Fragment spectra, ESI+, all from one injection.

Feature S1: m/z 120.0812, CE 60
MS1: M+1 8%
103.0547:100[C8H7+ (NH3 lost)] 120.0810:99[C8H10N+ precursor] 95.0497:20 91.0548:18[C7H7+ (CH3N lost)] 93.0704:13[C7H9+ (HCN lost)] 53.0394:7[C4H5+ (C4H5N lost)] 105.0451:5 104.0579:4 77.0392:3 118.0657:2 102.0470:2 51.0238:1
Call: The ion is C8H10N+. Possibly formed in the source. Retention time: 2.9 min.

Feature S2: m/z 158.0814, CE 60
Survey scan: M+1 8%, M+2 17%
158.0812:100[C7H12NO3+ precursor] 112.0760:35[C6H10NO+ (CH2O2 lost)] 55.9353:23 55.0187:18[C3H3O+] 72.9379:16 76.9337:16 84.0814:14[C5H10N+ (C2H2O3 lost)] 58.0296:12[C2H4NO+] 70.0660:10[C4H8N+ (C3H4O3 lost)] 98.0606:9[C5H8NO+ (C2H4O2 lost)] 140.0707:9[C7H10NO2+ (H2O lost)] 112.1125:7 55.0551:7[C4H7+] 73.0291:7[C3H5O2+ (C4H7NO lost)] 128.9511:5 96.0451:5[C5H6NO+ (C2H6O2 lost)] 90.9482:5 117.9599:4
Call: The ion is C7H12NO3+. Retention time: 2.9 min.

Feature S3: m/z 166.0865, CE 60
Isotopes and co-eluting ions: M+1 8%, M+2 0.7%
120.0810:100[C8H10N+ phenylalanine immonium] 103.0547:49[C8H7+ (CH5NO2 lost)] 110.0353:9 93.0704:8[C7H9+ (*Cc1ccccc1)] 79.0549:6[C6H7+ (*c1ccccc1)] 95.0497:6[C6H7O+ (C3H5NO lost)] 91.0548:6[C7H7+ benzyl/tropylium] 166.0863:3[C9H12NO2+ precursor] 121.0845:3 55.0300:2 107.0495:2[C7H7O+ (C2H5NO lost)] 83.9305:2 53.0395:2[C4H5+] 142.9672:1 131.0492:1 105.0452:1 124.0509:1 149.0457:1
Call: Neutral formula C9H11NO2 ([M+H]+); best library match Phenylalanine, SMILES NC(Cc1ccccc1)C(=O)O. (Organic acids and derivatives > Carboxylic acids and derivatives). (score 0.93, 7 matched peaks). Retention time: 2.9 min.

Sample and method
Source: Rattus norvegicus
Mass spectrometer: Thermo Q Exactive Orbitrap
Preparation in this study: Feces (100 mg) extracted with 75% methanol, sonicated, centrifuged and filtered; reversed-phase UPLC HSS T3 column, Thermo Q Exactive Orbitrap.
Run details: time: 2 weeks; treatment: Rhododendron molle extract; dose: 0.315 g/kg body weight; health: CCl4-induced liver fibrosis; material: feces
Dataset: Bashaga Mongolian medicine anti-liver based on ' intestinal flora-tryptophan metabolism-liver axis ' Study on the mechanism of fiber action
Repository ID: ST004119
